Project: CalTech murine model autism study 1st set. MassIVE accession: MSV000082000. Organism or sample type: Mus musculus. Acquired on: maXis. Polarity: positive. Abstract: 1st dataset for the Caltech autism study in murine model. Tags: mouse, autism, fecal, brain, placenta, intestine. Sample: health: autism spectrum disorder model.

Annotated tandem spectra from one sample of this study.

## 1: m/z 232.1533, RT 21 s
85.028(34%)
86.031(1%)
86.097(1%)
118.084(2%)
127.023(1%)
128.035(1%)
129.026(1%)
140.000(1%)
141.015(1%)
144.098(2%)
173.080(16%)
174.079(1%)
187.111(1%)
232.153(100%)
The ion is C11H22NO4+. Likely class: Fatty Acyls.
Assigned peaks: 85.028: C4H5O2+ loss of C7H17NO2 | 173.080: C8H13O4+ loss of C3H9N | 232.153: C11H22NO4+ precursor

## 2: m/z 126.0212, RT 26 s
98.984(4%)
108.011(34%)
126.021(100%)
[M+H]+ of C2H7NO3S: Taurine, NCCS(=O)(=O)O.
Assigned peaks: 108.011: C2H6NO2S+ loss of H2O | 126.021: C2H8NO3S+ precursor
Possible structures for C2H7NO3S [M+H]+ (probability): Taurine, NCCS(=O)(=O)O 97% | none of these 3%

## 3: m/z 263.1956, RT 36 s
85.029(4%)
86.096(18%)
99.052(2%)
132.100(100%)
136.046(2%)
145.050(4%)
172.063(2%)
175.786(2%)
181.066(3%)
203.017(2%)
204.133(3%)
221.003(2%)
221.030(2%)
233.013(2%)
The ion is C12H27N2O4+. Likely class: Carboxylic acids and derivatives.
Assigned peaks: 86.096: C5H12N+ loss of C7H15NO4 | 132.100: C6H14NO2+ loss of C6H13NO2

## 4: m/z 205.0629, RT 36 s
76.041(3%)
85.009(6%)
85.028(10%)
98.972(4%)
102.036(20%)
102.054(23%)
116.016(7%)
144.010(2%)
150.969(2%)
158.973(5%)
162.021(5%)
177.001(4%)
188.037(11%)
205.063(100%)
Ion C7H13N2O3S+, likely [M+H]+ of C7H12N2O3S; structure open. Likely class: Carboxylic acids and derivatives.
Assigned peaks: 85.009: C4H5S+ loss of C3H8N2O3 | 85.028: C4H5O2+ loss of C3H8N2OS | 102.036: C4H8NS+ loss of C3H5NO3 | 102.054: C4H8NO2+ loss of C3H5NOS | 116.016: C4H6NOS+ loss of C3H7NO2 | 144.010: C5H6NO2S+ loss of C2H7NO | 162.021: C5H8NO3S+ loss of C2H5N | 188.037: C7H10NO3S+ loss of NH3 | 205.063: C7H13N2O3S+ precursor
Possible structures for C7H12N2O3S [M+H]+ (probability): 2-[(2-methyl-1,3-thiazolidine-4-carbonyl)amino]acetic acid, CC1NC(C(=O)NCC(=O)O)CS1 32% | none of these 68%

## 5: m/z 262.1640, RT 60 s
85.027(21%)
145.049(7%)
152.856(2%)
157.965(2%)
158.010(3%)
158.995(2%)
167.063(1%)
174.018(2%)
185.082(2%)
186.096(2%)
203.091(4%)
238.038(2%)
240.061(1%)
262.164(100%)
[M+H]+ of CAR 5:0;O, C12H23NO5 (rule-based lipid annotation).
Assigned peaks: 85.027: C4H5O2+ loss of C8H19NO3 | 145.049: C6H9O4+ loss of C6H15NO | 203.091: C9H15O5+ loss of C3H9N | 262.164: C12H24NO5+ precursor

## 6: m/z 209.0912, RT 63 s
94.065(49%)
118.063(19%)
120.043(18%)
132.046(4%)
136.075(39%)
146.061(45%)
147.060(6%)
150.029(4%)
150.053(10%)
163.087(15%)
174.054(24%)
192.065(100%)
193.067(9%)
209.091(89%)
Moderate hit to Kynurenine, Nc1ccccc1C(=O)CC(N)C(=O)O; C10H12N2O3 as [M+H]+. The formula is firmer than the structure. Belongs to Organic oxygen compounds / Organooxygen compounds.
Assigned peaks: 94.065: C6H8N+ loss of C4H5NO3 | 120.043: C7H6NO+ loss of C3H7NO2 | 136.075: C8H10NO+ loss of C2H3NO2 | 146.061: C9H8NO+ loss of CH5NO2 | 150.053: C8H8NO2+ loss of C2H5NO | 163.087: C9H11N2O+ loss of CH2O2 | 174.054: C10H8NO2+ loss of H2O + NH3 | 192.065: C10H10NO3+ loss of NH3 | 209.091: C10H13N2O3+ precursor

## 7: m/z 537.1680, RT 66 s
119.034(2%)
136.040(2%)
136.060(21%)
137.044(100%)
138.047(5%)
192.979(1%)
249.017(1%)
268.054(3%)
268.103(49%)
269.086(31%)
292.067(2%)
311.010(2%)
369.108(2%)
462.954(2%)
The ion is C20H25N8O10+. Likely class: Purine nucleosides.
Possible structures for C10H12N4O5 [2M+H]+ (probability): Inosine, O=c1nc[nH]c2c1ncn2C1OC(CO)C(O)C1O 30% | none of these 70%

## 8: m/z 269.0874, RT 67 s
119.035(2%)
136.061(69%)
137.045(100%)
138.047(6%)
[M+H]+ of C10H12N4O5: Inosine, O=c1nc[nH]c2c1ncn2C1OC(CO)C(O)C1O. Likely class: Purine nucleosides.
Assigned peaks: 136.061: C4H10NO4+ loss of C6H3N3O | 137.045: C5H5N4O+ loss of C5H8O4
Possible structures for C10H12N4O5 [M+H]+ (probability): Inosine, O=c1nc[nH]c2c1ncn2C1OC(CO)C(O)C1O 91% | none of these 9%

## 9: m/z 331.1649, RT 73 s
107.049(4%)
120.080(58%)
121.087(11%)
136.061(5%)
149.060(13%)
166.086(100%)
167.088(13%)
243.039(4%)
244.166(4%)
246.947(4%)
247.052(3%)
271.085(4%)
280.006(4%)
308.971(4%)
The ion is C18H23N2O4+. Likely class: Carboxylic acids and derivatives.
Assigned peaks: 107.049: C7H7O+ | 120.080: C8H10N+ | 121.087: C5H13O3+ | 136.061: C4H10NO4+ loss of C14H13N | 149.060: C9H9O2+ loss of C9H14N2O2 | 166.086: C9H12NO2+ loss of C9H11NO2

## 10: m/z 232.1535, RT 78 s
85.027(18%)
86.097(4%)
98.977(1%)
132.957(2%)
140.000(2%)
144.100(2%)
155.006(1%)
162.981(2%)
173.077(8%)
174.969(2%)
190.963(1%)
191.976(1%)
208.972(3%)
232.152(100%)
The ion is C11H22NO4+.
Assigned peaks: 85.027: C4H5O2+ loss of C7H17NO2 | 86.097: C5H12N+ loss of C6H10O4 | 144.100: C7H14NO2+ loss of C4H8O2 | 232.152: C11H22NO4+ precursor

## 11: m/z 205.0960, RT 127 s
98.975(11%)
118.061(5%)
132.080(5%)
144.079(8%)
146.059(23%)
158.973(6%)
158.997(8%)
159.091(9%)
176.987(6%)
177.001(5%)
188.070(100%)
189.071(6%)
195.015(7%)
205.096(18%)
Ion C11H13N2O2+, likely [M+H]+ of C11H12N2O2; structure open.
Assigned peaks: 132.080: C9H10N+ loss of C2H3NO2 | 144.079: C10H10N+ loss of CH3NO2 | 146.059: C9H8NO+ loss of C2H5NO | 159.091: C10H11N2+ loss of CH2O2 | 188.070: C11H10NO2+ loss of NH3 | 205.096: C11H13N2O2+ precursor
Possible structures for C11H12N2O2 [M+H]+ (probability): 2-(1H-indol-3-ylmethylamino)acetic acid, O=C(O)CNCc1c[nH]c2ccccc12 32% | Tryptophan, NC(Cc1c[nH]c2ccccc12)C(=O)O 13% | none of these 55%

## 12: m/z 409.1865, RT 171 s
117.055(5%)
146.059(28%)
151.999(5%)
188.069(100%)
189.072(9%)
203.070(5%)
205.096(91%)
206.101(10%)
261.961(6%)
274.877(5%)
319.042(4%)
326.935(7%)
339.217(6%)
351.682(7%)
The ion is C22H25N4O4+.
Assigned peaks: 117.055: C5H9O3+ | 146.059: C9H8NO+ | 188.069: C11H10NO2+ | 203.070: C12H11O3+ | 205.096: C11H13N2O2+

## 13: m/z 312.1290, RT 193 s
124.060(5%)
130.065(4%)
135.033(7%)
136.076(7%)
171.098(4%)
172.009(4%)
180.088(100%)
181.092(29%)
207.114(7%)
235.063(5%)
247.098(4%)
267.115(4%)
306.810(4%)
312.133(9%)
Ion C12H18N5O5+, likely [M+H]+ of C12H17N5O5; structure open.
Assigned peaks: 130.065: C9H8N+ loss of C3H10N4O5 | 180.088: C7H10N5O+ loss of C5H8O4
Possible structures for C12H17N5O5 [M+H]+ (probability): N2,N2-Dimethylguanosine, CN(C)c1nc2c(ncn2C2OC(CO)C(O)C2O)c(=O)[nH]1 26% | none of these 74%

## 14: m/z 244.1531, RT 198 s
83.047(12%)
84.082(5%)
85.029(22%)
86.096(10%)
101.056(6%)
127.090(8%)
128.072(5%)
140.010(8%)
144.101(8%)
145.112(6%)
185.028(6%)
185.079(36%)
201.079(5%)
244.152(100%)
CAR 5:1, C12H21NO4, [M+H]+; acylcarnitine by its class-specific fragments.
Assigned peaks: 85.029: C4H5O2+ loss of C8H17NO2 | 86.096: C5H12N+ loss of C7H10O4 | 144.101: C7H14NO2+ loss of C5H8O2 | 185.079: C9H13O4+ loss of C3H9N | 244.152: C12H22NO4+ precursor

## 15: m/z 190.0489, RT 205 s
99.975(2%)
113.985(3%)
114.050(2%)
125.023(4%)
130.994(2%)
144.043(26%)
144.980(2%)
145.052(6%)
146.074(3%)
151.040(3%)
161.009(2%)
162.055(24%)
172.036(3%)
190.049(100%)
Ion C10H8NO3+, likely [M+H]+ of C10H7NO3; structure open.
Assigned peaks: 125.023: C6H5O3+ loss of C4H3N | 144.043: C9H6NO+ loss of CH2O2 | 151.040: C8H7O3+ loss of C2HN | 162.055: C9H8NO2+ loss of CO | 190.049: C10H8NO3+ precursor
Possible structures for C10H7NO3 [M+H]+ (probability): Kynurenic acid, O=C(O)c1cc(=O)c2ccccc2[nH]1 30% | 8-hydroxy-2-quinolinecarboxylic acid, O=C(O)c1ccc2cccc(O)c2n1 9% | none of these 61%

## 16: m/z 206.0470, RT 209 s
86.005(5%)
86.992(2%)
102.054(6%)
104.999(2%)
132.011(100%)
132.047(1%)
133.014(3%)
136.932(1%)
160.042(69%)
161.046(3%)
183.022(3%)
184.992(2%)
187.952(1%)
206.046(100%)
Ion C7H12NO4S+, likely [M+H]+ of C7H11NO4S; structure open. Likely class: Carboxylic acids and derivatives.
Assigned peaks: 86.005: C3H4NS+ loss of C4H8O4 | 102.054: C4H8NO2+ loss of C3H4O2S | 132.011: C4H6NO2S+ loss of C3H6O2 | 160.042: C6H10NO2S+ loss of CH2O2 | 206.046: C7H12NO4S+ precursor
Possible structures for C7H11NO4S [M+H]+ (probability): 2-ethoxycarbonyl-1,3-thiazolidine-4-carboxylic acid, CCOC(=O)C1NC(C(=O)O)CS1 18% | CC(C(=O)O)C1NC(C(=O)O)CS1 (in silico) 9% | none of these 73%

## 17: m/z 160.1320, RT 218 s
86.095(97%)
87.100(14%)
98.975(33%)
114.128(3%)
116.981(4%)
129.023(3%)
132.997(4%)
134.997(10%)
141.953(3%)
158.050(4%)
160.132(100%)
The ion is C8H18NO2+.
Assigned peaks: 86.095: C5H12N+ loss of C3H6O2 | 160.132: C8H18NO2+ precursor

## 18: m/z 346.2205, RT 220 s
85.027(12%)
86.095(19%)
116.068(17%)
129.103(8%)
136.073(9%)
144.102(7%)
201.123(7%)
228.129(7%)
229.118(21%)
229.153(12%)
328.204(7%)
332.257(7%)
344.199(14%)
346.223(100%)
[M+H]+ of CAR 10:1;O2, C17H31NO6 (rule-based lipid annotation).
Assigned peaks: 85.027: C4H5O2+ | 86.095: C5H12N+ | 144.102: C7H14NO2+ | 346.223: C17H32NO6+ precursor

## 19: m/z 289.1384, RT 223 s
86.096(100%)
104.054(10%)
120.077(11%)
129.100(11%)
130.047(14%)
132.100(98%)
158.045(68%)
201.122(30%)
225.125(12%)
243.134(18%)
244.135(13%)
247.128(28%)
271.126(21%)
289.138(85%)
Ion C12H21N2O6+, likely [M+H]+ of C12H20N2O6; structure open. Likely class: Carboxylic acids and derivatives.
Assigned peaks: 86.096: C5H12N+ | 132.100: C6H14NO2+ loss of C6H7NO4 | 158.045: C6H8NO4+ loss of C6H13NO2 | 201.122: C9H17N2O3+ loss of C3H4O3 | 243.134: C11H19N2O4+ loss of CH2O2 | 247.128: C10H19N2O5+ loss of C2H2O | 271.126: C12H19N2O5+ loss of H2O | 289.138: C12H21N2O6+ precursor

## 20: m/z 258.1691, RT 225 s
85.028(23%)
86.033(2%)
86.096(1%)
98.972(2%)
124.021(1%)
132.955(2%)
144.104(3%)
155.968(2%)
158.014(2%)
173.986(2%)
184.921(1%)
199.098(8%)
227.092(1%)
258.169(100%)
The ion is C13H24NO4+. Likely class: Fatty Acyls.
Assigned peaks: 85.028: C4H5O2+ loss of C9H19NO2 | 86.096: C5H12N+ loss of C8H12O4 | 258.169: C13H24NO4+ precursor

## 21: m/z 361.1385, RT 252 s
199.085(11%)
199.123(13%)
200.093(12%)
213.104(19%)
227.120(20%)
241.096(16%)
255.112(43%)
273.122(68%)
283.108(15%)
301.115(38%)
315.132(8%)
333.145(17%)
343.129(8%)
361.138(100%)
Ion C18H21N2O6+, likely [M+H]+ of C18H20N2O6; structure open.
Assigned peaks: 199.085: C12H11N2O+ loss of C6H10O5 | 199.123: C13H15N2+ loss of C5H6O6 | 241.096: C14H13N2O2+ loss of C4H8O4 | 255.112: C15H15N2O2+ loss of C3H6O4 | 273.122: C15H17N2O3+ loss of C3H4O3 | 283.108: C16H15N2O3+ loss of C2H6O3 | 301.115: C16H17N2O4+ loss of C2H4O2 | 315.132: C17H19N2O4+ loss of CH2O2 | 333.145: C17H21N2O5+ loss of CO | 343.129: C18H19N2O5+ loss of H2O | 361.138: C18H21N2O6+ precursor
Possible structures for C18H20N2O6 [M+H]+ (probability): CC1=C(CCC(=O)O)C(=Cc2[nH]c(C=O)c(C)c2CCC(=O)O)NC1=O (in silico) 9% | Cc1c(-c2[nH]c(C=O)c(CCC(=O)O)c2C)[nH]c(C=O)c1CCC(=O)O (in silico) 3% | Cc1c(C=O)[nH]c(-c2[nH]c(C=O)c(C)c2CCC(=O)O)c1CCC(=O)O (in silico) 3% | none of these 85%

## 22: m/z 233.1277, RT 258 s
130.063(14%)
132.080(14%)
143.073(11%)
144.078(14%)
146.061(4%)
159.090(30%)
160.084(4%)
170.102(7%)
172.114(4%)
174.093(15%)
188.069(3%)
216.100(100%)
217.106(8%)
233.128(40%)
Tryptophan ethyl ester, C13H16N2O2, [M+H]+, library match (level 2). SMILES CCOC(=O)C(N)Cc1c[nH]c2ccccc12. Compound class: Organic acids and derivatives / Carboxylic acids and derivatives.
Assigned peaks: 130.063: C9H8N+ indolylmethyl (quinolinium) | 132.080: C9H10N+ loss of C4H7NO2 | 159.090: C10H11N2+ tryptophan immonium | 188.069: C11H10NO2+ loss of C2H7N | 216.100: C13H14NO2+ loss of NH3 | 233.128: C13H17N2O2+ precursor

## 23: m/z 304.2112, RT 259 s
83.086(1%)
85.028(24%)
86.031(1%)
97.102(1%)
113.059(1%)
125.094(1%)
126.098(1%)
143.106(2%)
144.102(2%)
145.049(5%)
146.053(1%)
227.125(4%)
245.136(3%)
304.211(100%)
[M+H]+ of CAR 8:0;O, C15H29NO5 (rule-based lipid annotation). The places of the oxygens and of any double bond are not determined.
Assigned peaks: 85.028: C4H5O2+ | 125.094: C8H13O+ loss of C7H17NO4 | 143.106: C8H15O2+ loss of C7H15NO3 | 144.102: C7H14NO2+ loss of C8H16O3 | 145.049: C6H9O4+ loss of C9H21NO | 227.125: C12H19O4+ loss of C3H11NO | 245.136: C12H21O5+ loss of C3H9N | 304.211: C15H30NO5+ precursor

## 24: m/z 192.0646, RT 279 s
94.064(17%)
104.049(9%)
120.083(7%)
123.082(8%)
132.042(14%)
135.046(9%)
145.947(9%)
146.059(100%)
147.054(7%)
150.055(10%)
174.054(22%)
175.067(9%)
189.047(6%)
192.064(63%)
Ion C10H10NO3+, likely [M+H]+ of C10H9NO3; structure open.
Assigned peaks: 94.064: C6H8N+ loss of C4H2O3 | 104.049: C7H6N+ loss of C3H4O3 | 146.059: C9H8NO+ loss of CH2O2 | 150.055: C8H8NO2+ loss of C2H2O | 174.054: C10H8NO2+ loss of H2O | 192.064: C10H10NO3+ precursor

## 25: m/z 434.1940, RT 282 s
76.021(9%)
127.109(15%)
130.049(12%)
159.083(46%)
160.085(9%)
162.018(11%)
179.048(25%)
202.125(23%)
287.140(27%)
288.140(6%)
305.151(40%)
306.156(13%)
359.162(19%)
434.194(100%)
Ion C18H32N3O7S+, likely [M+H]+ of C18H31N3O7S; structure open. Likely class: Carboxylic acids and derivatives.
Assigned peaks: 76.021: C2H6NS+ | 130.049: C5H8NO3+ | 159.083: C8H15OS+ | 202.125: C10H20NOS+ | 288.140: C17H22NOS+ loss of CH10N2O6 | 305.151: C13H25N2O4S+ loss of C5H7NO3 | 359.162: C16H27N2O5S+ loss of C2H5NO2 | 434.194: C18H32N3O7S+ precursor
Possible structures for C18H31N3O7S [M+H]+ (probability): CCCCCC(=O)CCSCC(NC(=O)CCC(N)C(=O)O)C(=O)NCC(=O)O (in silico) 19% | none of these 81%

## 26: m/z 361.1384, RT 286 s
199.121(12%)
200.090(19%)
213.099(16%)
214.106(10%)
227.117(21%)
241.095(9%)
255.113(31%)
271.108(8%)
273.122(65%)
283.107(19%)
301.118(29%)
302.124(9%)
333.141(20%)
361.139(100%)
Ion C18H21N2O6+, likely [M+H]+ of C18H20N2O6; structure open.
Assigned peaks: 199.121: C13H15N2+ loss of C5H6O6 | 200.090: C9H14NO4+ loss of C9H7NO2 | 214.106: C10H16NO4+ loss of C8H5NO2 | 227.117: C14H15N2O+ loss of C4H6O5 | 241.095: C14H13N2O2+ loss of C4H8O4 | 255.113: C15H15N2O2+ loss of C3H6O4 | 271.108: C15H15N2O3+ loss of C3H6O3 | 273.122: C15H17N2O3+ loss of C3H4O3 | 283.107: C16H15N2O3+ loss of C2H6O3 | 301.118: C16H17N2O4+ loss of C2H4O2 | 333.141: C17H21N2O5+ loss of CO | 361.139: C18H21N2O6+ precursor
Possible structures for C18H20N2O6 [M+H]+ (probability): CC1=C(CCC(=O)O)C(=Cc2[nH]c(C=O)c(C)c2CCC(=O)O)NC1=O (in silico) 9% | Cc1c(-c2[nH]c(C=O)c(CCC(=O)O)c2C)[nH]c(C=O)c1CCC(=O)O (in silico) 3% | Cc1c(C=O)[nH]c(-c2[nH]c(C=O)c(C)c2CCC(=O)O)c1CCC(=O)O (in silico) 3% | none of these 85%

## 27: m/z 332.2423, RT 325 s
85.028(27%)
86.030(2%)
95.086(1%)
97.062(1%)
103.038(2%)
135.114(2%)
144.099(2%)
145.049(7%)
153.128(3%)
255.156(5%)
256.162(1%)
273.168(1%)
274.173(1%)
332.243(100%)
The ion is C17H34NO5+. Likely class: Fatty Acyls.
Assigned peaks: 85.028: C4H5O2+ | 103.038: C4H7O3+ | 145.049: C6H9O4+ loss of C11H25NO | 153.128: C10H17O+ loss of C7H17NO4 | 255.156: C14H23O4+ loss of C3H11NO | 273.168: C14H25O5+ loss of C3H9N | 332.243: C17H34NO5+ precursor

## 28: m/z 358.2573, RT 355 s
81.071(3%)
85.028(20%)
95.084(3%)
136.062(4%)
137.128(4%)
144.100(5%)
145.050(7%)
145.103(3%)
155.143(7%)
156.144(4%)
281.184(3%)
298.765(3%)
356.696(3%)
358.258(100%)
Level 3: CAR 12:1;O | C19H35NO5 | [M+H]+.
Assigned peaks: 85.028: C4H5O2+ | 95.084: C7H11+ | 144.100: C7H14NO2+ | 145.050: C6H9O4+ | 155.143: C10H19O+ | 358.258: C19H36NO5+ precursor

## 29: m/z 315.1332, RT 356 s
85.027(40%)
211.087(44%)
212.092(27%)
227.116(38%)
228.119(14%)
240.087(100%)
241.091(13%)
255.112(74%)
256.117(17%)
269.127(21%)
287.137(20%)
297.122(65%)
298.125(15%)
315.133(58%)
Ion C17H19N2O4+, likely [M+H]+ of C17H18N2O4; structure open.
Assigned peaks: 85.027: C4H5O2+ | 211.087: C13H11N2O+ loss of C4H8O3 | 212.092: C10H14NO4+ loss of C7H5N | 227.116: C14H15N2O+ loss of C3H4O3 | 255.112: C15H15N2O2+ loss of C2H4O2 | 269.127: C16H17N2O2+ loss of CH2O2 | 287.137: C16H19N2O3+ loss of CO | 297.122: C17H17N2O3+ loss of H2O | 315.133: C17H19N2O4+ precursor

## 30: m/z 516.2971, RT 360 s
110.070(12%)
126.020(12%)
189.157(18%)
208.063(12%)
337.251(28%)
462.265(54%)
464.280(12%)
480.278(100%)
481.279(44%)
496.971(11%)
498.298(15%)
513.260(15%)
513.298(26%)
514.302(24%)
The ion is C26H46NO7S+. Likely class: Steroids and steroid derivatives.
Assigned peaks: 126.020: C2H8NO3S+ | 208.063: C7H14NO4S+ | 462.265: C26H40NO4S+ loss of 3 H2O | 480.278: C26H42NO5S+ loss of 2 H2O
